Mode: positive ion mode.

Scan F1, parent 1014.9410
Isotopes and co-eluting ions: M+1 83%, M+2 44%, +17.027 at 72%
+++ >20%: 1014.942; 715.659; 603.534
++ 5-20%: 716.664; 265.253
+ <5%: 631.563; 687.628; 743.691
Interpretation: Level 3: TG 62:3 | C65H120O6 | [M+NH4]+. Sum composition; the individual chains are not resolved. Eluted at 833 s. Collision energy 21.
Fragment ions: m/z 1014.942 C65H124NO6+ precursor; m/z 743.691 C49H91O4+; m/z 715.659 C47H87O4+; m/z 687.628 C45H83O4+; m/z 603.534 C39H71O4+; m/z 265.253 C18H33O+

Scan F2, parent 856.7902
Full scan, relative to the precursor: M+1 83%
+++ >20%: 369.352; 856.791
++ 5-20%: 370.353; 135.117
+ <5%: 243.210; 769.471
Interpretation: Not annotated. Eluted at 846 s. Collision energy 21.

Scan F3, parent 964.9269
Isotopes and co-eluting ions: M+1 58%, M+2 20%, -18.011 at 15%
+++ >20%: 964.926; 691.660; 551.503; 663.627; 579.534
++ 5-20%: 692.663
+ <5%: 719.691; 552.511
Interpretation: Lipid: TG 58:0 (C61H118O6, [M+NH4]+). Eluted at 847 s. Collision energy 21.
Fragment ions: m/z 964.926 C61H122NO6+ precursor; m/z 719.691 C47H91O4+; m/z 691.660 C45H87O4+; m/z 663.627 C43H83O4+; m/z 579.534 C37H71O4+; m/z 551.503 C35H67O4+

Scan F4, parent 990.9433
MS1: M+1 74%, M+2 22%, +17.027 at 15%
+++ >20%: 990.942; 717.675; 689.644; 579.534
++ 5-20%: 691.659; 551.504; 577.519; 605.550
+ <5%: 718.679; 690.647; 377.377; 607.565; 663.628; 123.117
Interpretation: triacylglycerol; TG 60:1; C63H120O6; [M+NH4]+. Eluted at 848 s. Collision energy 21.
Fragment ions: m/z 990.942 C63H124NO6+ precursor; m/z 717.675 C47H89O4+; m/z 691.659 C45H87O4+; m/z 689.644 C45H85O4+; m/z 663.628 C43H83O4+; m/z 607.565 C39H75O4+; m/z 605.550 C39H73O4+; m/z 579.534 C37H71O4+; m/z 577.519 C37H69O4+; m/z 551.504 C35H67O4+; m/z 377.377 C26H49O+; m/z 123.117 C9H15+

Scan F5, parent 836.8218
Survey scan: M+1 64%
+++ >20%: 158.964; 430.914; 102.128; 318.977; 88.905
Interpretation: No confident match or formula. Eluted at 849 s. Collision energy 21.

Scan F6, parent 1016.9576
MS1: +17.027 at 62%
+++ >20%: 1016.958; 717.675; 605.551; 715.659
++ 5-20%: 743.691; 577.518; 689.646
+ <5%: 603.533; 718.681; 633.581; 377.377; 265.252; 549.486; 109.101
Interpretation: triacylglycerol; TG 62:2; C65H122O6; [M+NH4]+. Only the total of carbons and double bonds is known. Eluted at 850 s. Collision energy 21.
Fragment ions: m/z 1016.958 C65H126NO6+ precursor; m/z 743.691 C49H91O4+; m/z 717.675 C47H89O4+; m/z 715.659 C47H87O4+; m/z 633.581 C41H77O4+; m/z 605.551 C39H73O4+; m/z 577.518 C37H69O4+; m/z 377.377 C26H49O+; m/z 265.252 C18H33O+; m/z 109.101 C8H13+

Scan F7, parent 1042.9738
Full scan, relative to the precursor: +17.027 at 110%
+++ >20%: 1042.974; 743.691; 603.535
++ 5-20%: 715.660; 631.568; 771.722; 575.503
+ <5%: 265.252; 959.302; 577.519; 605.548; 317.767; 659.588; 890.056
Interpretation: Ion C67H128NO6+, likely [M+NH4]+ of C67H124O6; structure open. Likely class: Glycerolipids. (p = 0.96). Eluted at 855 s. Collision energy 21.
Fragment ions: m/z 1042.974 C67H128NO6+ precursor; m/z 771.722 C51H95O4+; m/z 743.691 C49H91O4+; m/z 715.660 C47H87O4+; m/z 603.535 C39H71O4+; m/z 577.519 C37H69O4+; m/z 575.503 C37H67O4+; m/z 265.252 C18H33O+

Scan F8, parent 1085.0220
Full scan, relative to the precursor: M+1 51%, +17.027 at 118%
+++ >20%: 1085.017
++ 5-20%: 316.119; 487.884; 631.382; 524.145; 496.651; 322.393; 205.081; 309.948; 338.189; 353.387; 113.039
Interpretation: Unassigned. Eluted at 858 s. Collision energy 21.

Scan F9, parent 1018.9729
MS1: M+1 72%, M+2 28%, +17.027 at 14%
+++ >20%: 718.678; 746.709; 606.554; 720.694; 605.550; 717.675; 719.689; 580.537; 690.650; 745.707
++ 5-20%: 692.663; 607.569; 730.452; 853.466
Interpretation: Level 3: TG 62:1 | C65H124O6 | [M+NH4]+. Eluted at 870 s. Collision energy 21.
Fragment ions: m/z 745.707 C49H93O4+; m/z 719.689 C47H91O4+; m/z 717.675 C47H89O4+; m/z 605.550 C39H73O4+

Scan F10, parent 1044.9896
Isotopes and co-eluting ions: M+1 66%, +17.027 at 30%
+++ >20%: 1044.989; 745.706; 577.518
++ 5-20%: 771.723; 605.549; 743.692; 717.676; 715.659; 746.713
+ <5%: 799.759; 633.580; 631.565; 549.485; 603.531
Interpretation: Ion formula probably C67H130NO6+. Eluted at 873 s. Collision energy 21.
Fragment ions: m/z 1044.989 C67H130NO6+ precursor; m/z 771.723 C51H95O4+; m/z 745.706 C49H93O4+; m/z 743.692 C49H91O4+; m/z 717.676 C47H89O4+; m/z 715.659 C47H87O4+; m/z 633.580 C41H77O4+; m/z 631.565 C41H75O4+; m/z 605.549 C39H73O4+; m/z 577.518 C37H69O4+

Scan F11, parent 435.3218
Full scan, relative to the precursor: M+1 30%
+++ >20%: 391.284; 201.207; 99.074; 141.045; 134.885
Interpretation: Not annotated. Eluted at 912 s. Collision energy 21.

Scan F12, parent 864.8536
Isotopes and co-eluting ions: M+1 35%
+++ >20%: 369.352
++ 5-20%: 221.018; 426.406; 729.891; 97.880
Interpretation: No annotation. Eluted at 916 s. Collision energy 21.

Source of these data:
Source: Homo sapiens; human cytomegalovirus
Mass spectrometer: Thermo Orbitrap Exploris 240
Method: positive mode, reversed phase C18
Time: 72 hours post infection
Strain: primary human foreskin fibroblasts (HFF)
Material: cultured primary fibroblast cells
Treatment: HCMV infection with phosphonoacetic acid
Dose: 100 ug/mL
Data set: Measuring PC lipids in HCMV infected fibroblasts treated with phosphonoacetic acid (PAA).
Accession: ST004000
